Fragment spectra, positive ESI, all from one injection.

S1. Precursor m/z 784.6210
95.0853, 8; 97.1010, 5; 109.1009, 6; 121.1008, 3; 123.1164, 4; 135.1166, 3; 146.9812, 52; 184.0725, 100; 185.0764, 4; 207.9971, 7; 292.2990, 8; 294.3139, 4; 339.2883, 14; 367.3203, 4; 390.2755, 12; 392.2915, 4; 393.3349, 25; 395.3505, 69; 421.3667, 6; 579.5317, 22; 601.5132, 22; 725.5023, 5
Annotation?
The ion is C45H87NO7P+. Class: Glycerophospholipids. Retention 62.5 min.
Fragment ions: 95.0853 C7H11+; 97.1010 C7H13+; 109.1009 C8H13+; 184.0725 C5H15NO4P+; 292.2990 C20H38N+; 339.2883 C21H39O3+; 390.2755 C20H41NO4P+; 393.3349 C25H45O3+; 395.3505 C25H47O3+; 421.3667 C27H49O3+; 579.5317 C37H71O4+

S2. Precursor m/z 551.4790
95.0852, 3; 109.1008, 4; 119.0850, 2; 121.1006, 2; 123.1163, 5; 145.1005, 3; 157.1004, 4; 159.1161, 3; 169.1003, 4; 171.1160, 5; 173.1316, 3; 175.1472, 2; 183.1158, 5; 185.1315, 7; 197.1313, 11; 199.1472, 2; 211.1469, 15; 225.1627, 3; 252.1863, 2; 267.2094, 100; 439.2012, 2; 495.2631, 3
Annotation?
Best ion formula, uncertain: C38H63O2+. Retention 59.5 min.
Fragment ions: 123.1163 C9H15+; 171.1160 C13H15+; 183.1158 C14H15+; 185.1315 C14H17+; 197.1313 C15H17+; 211.1469 C16H19+; 267.2094 C20H27+

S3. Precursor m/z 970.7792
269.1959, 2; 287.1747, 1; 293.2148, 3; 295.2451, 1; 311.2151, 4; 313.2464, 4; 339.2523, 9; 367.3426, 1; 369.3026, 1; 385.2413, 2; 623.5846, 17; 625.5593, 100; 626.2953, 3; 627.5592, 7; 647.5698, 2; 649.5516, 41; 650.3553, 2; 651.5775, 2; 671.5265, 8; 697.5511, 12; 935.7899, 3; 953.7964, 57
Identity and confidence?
The ion is C63H104NO6+. Retention 68.3 min.
Fragment ions: 339.2523 C20H35O4+; 649.5516 C44H73O3+; 697.5511 C48H73O3+

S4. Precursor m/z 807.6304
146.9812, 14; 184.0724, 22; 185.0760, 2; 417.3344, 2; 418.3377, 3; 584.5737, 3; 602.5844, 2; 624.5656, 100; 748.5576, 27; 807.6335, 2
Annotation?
[M+Na]+ of SM 40:2;O2, C45H89N2O6P. Retention 57.8 min.
Fragment ions: 146.9812 C2H5NaO4P+; 624.5656 C40H75NNaO2+; 748.5576 C42H80NNaO6P+ (C3H9N lost); 807.6335 C45H89N2NaO6P+ precursor

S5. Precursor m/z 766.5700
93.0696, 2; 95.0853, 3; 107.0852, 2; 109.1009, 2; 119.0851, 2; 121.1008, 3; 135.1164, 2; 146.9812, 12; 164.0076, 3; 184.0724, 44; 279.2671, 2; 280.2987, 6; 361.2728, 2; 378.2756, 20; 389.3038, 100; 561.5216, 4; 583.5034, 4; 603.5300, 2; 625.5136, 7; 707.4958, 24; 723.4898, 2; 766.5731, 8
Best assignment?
The ion is C44H81NO7P+. Class: Glycerophospholipids. Retention 56.9 min.
Fragment ions: 184.0724 C5H15NO4P+; 280.2987 C19H38N+; 378.2756 C19H41NO4P+; 389.3038 C25H41O3+; 561.5216 C37H69O3+; 625.5136 C34H74O7P+; 707.4958 C41H72O7P+ (C3H9N lost); 766.5731 C44H81NO7P+ precursor

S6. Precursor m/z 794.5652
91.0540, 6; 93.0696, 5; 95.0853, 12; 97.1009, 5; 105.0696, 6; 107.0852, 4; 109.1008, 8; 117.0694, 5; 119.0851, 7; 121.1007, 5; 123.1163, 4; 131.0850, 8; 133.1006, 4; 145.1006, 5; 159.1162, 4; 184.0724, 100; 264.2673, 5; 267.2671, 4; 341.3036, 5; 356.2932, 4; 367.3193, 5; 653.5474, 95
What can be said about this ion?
The ion is C45H81NO8P+. Class: Glycerophospholipids. Retention 54.7 min.
Fragment ions: 91.0540 C7H7+; 93.0696 C7H9+; 95.0853 C7H11+; 97.1009 C7H13+; 105.0696 C8H9+; 107.0852 C8H11+; 109.1008 C8H13+; 117.0694 C9H9+; 119.0851 C9H11+; 121.1007 C9H13+; 123.1163 C9H15+; 131.0850 C10H11+; 133.1006 C10H13+; 145.1006 C11H13+; 184.0724 C5H15NO4P+; 264.2673 C18H34N+; 341.3036 C21H41O3+; 356.2932 C24H38NO+; 367.3193 C23H43O3+; 653.5474 C43H73O4+

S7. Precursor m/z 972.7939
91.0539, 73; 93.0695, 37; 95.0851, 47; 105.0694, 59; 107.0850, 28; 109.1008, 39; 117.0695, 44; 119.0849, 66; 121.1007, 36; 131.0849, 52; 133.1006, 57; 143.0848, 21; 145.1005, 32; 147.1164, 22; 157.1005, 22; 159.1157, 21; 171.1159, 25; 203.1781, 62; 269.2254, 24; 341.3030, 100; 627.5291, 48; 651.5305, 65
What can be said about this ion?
Level 3: TG 60:10 | C63H102O6 | [M+NH4]+. Sum composition; the individual chains are not resolved. Retention 69.3 min.
Fragment ions: 91.0539 C7H7+; 93.0695 C7H9+; 95.0851 C7H11+; 105.0694 C8H9+; 107.0850 C8H11+; 109.1008 C8H13+; 117.0695 C9H9+; 119.0849 C9H11+; 121.1007 C9H13+; 131.0849 C10H11+; 133.1006 C10H13+; 143.0848 C11H11+; 145.1005 C11H13+; 147.1164 C11H15+; 157.1005 C12H13+; 159.1157 C12H15+; 171.1159 C13H15+; 203.1781 C15H23+; 269.2254 C20H29+; 341.3030 C21H41O3+; 651.5305 C43H71O4+

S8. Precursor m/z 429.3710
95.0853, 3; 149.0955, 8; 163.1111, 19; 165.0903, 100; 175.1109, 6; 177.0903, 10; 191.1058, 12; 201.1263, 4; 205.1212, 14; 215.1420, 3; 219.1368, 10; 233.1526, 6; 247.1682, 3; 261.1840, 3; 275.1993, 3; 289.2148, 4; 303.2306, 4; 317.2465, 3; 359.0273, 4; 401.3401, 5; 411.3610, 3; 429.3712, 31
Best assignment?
The ion is C29H49O2+. Class: Prenol lipids. Retention 39.6 min.
Fragment ions: 149.0955 C10H13O+; 163.1111 C11H15O+; 165.0903 C10H13O2+; 175.1109 C12H15O+; 177.0903 C11H13O2+; 191.1058 C12H15O2+; 205.1212 C13H17O2+; 219.1368 C14H19O2+; 233.1526 C15H21O2+; 401.3401 C27H45O2+ (C2H4 lost); 429.3712 C29H49O2+ precursor

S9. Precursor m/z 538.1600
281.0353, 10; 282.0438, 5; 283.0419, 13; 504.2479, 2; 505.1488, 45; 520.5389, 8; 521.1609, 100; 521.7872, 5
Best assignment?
Level 4: C28H21FN7O4+. Retention 52.0 min.
Fragment ions: 505.1488 C27H19N7O4+•; 521.1609 C28H20FN7O3+•

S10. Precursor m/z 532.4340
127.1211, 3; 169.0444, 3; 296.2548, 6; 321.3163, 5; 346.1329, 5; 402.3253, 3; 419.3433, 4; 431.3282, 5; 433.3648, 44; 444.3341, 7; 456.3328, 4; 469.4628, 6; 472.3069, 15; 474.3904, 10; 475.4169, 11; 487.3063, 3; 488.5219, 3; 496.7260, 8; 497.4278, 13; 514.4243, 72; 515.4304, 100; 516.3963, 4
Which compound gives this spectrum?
The ion is C33H58NO4+. Retention 79.2 min.
Fragment ions: 433.3648 C28H49O3+ (C5H9NO lost); 474.3904 C30H52NO3+ (C3H6O lost); 514.4243 C33H56NO3+ (H2O lost); 515.4304 C33H57NO3+•

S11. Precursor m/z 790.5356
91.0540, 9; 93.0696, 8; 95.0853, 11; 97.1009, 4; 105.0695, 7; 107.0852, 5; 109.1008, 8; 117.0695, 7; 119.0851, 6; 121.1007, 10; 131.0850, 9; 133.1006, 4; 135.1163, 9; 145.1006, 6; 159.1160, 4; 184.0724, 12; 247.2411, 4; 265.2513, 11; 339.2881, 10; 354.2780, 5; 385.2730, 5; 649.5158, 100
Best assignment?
The ion is C45H77NO8P+. Class: Glycerophospholipids. Retention 49.8 min.
Fragment ions: 91.0540 C7H7+; 93.0696 C7H9+; 95.0853 C7H11+; 97.1009 C7H13+; 105.0695 C8H9+; 107.0852 C8H11+; 109.1008 C8H13+; 117.0695 C9H9+; 119.0851 C9H11+; 121.1007 C9H13+; 131.0850 C10H11+; 133.1006 C10H13+; 135.1163 C10H15+; 145.1006 C11H13+; 184.0724 C5H15NO4P+; 247.2411 C18H31+; 265.2513 C18H33O+; 339.2881 C21H39O3+; 354.2780 C24H36NO+; 385.2730 C25H37O3+; 649.5158 C43H69O4+

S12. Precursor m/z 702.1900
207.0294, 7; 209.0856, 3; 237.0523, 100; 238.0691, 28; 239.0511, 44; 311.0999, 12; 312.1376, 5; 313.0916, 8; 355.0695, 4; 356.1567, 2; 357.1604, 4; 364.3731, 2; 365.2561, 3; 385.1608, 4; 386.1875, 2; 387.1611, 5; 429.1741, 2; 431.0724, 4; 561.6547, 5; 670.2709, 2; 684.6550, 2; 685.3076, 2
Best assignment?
Level 4: C30H34F3N3O11S | [M+H]+. Retention 54.6 min.

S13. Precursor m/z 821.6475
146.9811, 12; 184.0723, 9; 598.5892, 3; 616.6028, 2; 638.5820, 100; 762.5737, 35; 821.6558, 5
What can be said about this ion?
Ion C46H91N2NaO6P+, likely [M+Na]+ of C46H91N2O6P; structure open. Class: Sphingolipids. Retention 60.3 min.
Fragment ions: 146.9811 C2H5NaO4P+; 762.5737 C43H82NNaO6P+ (C3H9N lost); 821.6558 C46H91N2NaO6P+ precursor

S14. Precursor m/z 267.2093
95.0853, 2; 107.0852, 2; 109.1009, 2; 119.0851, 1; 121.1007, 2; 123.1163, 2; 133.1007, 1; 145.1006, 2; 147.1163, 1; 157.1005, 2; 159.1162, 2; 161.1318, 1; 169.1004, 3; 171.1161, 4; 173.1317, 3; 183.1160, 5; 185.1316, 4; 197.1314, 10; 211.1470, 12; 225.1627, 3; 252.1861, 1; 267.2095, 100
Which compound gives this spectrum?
The ion is C20H27+. Retention 59.5 min.
Fragment ions: 95.0853 C7H11+; 107.0852 C8H11+; 109.1009 C8H13+; 119.0851 C9H11+; 121.1007 C9H13+; 123.1163 C9H15+; 133.1007 C10H13+; 145.1006 C11H13+; 147.1163 C11H15+; 157.1005 C12H13+; 159.1162 C12H15+; 161.1318 C12H17+; 169.1004 C13H13+ (C7H14 lost); 171.1161 C13H15+ (C7H12 lost); 173.1317 C13H17+ (C7H10 lost); 183.1160 C14H15+ (C6H12 lost); 185.1316 C14H17+ (C6H10 lost); 197.1314 C15H17+ (C5H10 lost); 211.1470 C16H19+ (C4H8 lost); 225.1627 C17H21+ (C3H6 lost); 252.1861 C19H24+•; 267.2095 C20H27+ precursor

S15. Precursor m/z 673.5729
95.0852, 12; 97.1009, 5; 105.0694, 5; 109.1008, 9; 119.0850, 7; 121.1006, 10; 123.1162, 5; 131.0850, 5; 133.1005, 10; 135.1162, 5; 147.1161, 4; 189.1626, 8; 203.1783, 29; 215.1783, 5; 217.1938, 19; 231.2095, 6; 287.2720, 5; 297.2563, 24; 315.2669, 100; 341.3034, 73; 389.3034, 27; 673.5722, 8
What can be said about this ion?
Ion C43H77O5+, likely [M+H]+ of C43H76O5; structure open. Class: Glycerolipids. Retention 61.1 min.
Fragment ions: 95.0852 C7H11+; 97.1009 C7H13+; 105.0694 C8H9+; 109.1008 C8H13+; 119.0850 C9H11+; 121.1006 C9H13+; 123.1162 C9H15+; 131.0850 C10H11+; 133.1005 C10H13+; 135.1162 C10H15+; 147.1161 C11H15+; 189.1626 C14H21+; 203.1783 C15H23+; 215.1783 C16H23+; 217.1938 C16H25+; 231.2095 C17H27+; 287.2720 C21H35+; 297.2563 C22H33+; 315.2669 C22H35O+; 341.3034 C21H41O3+; 389.3034 C25H41O3+; 673.5722 C43H77O5+ precursor

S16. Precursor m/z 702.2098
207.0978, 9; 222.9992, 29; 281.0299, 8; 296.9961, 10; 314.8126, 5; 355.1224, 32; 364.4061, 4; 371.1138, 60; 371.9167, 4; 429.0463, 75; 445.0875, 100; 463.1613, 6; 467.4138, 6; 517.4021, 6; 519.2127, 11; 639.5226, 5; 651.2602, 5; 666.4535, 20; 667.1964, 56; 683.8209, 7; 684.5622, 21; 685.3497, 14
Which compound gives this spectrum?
Ion C30H35F3N3O13+; neutral C30H34F3N3O13, RDBE 14; structure open. Retention 32.0 min.
Fragment ions: 667.1964 C30H32F3N3O11+•

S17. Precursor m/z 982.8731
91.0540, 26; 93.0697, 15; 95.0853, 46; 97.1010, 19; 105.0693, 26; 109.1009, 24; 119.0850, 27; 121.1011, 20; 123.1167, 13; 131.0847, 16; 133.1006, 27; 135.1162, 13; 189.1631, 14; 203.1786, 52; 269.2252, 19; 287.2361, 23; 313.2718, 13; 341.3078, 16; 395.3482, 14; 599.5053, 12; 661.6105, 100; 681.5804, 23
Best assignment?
Level 3: TG 60:5 | C63H112O6 | [M+NH4]+. Only the total of carbons and double bonds is known. Retention 72.1 min.
Fragment ions: 91.0540 C7H7+; 93.0697 C7H9+; 95.0853 C7H11+; 97.1010 C7H13+; 105.0693 C8H9+; 109.1009 C8H13+; 119.0850 C9H11+; 121.1011 C9H13+; 123.1167 C9H15+; 131.0847 C10H11+; 133.1006 C10H13+; 135.1162 C10H15+; 189.1631 C14H21+; 203.1786 C15H23+; 269.2252 C20H29+; 287.2361 C20H31O+; 313.2718 C19H37O3+; 341.3078 C24H39N+•; 661.6105 C43H81O4+; 681.5804 C45H77O4+

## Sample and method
Organism or sample type: Mus musculus
Acquired on: LTQ Orbitrap Velos
Study design: Mouse lungs were collected after infection with wild-type H7N9 influenza virus, mutant H7N9 viruses or mock inoculum. Lipidomics was measured at 1, 2, 4 and 7 days post infection to follow the host lipid response over time.
Preparation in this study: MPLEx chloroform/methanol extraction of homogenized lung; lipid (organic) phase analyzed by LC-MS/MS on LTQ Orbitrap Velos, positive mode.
Time: 4 days
Method: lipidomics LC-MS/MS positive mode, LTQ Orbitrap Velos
Material: lung
Study: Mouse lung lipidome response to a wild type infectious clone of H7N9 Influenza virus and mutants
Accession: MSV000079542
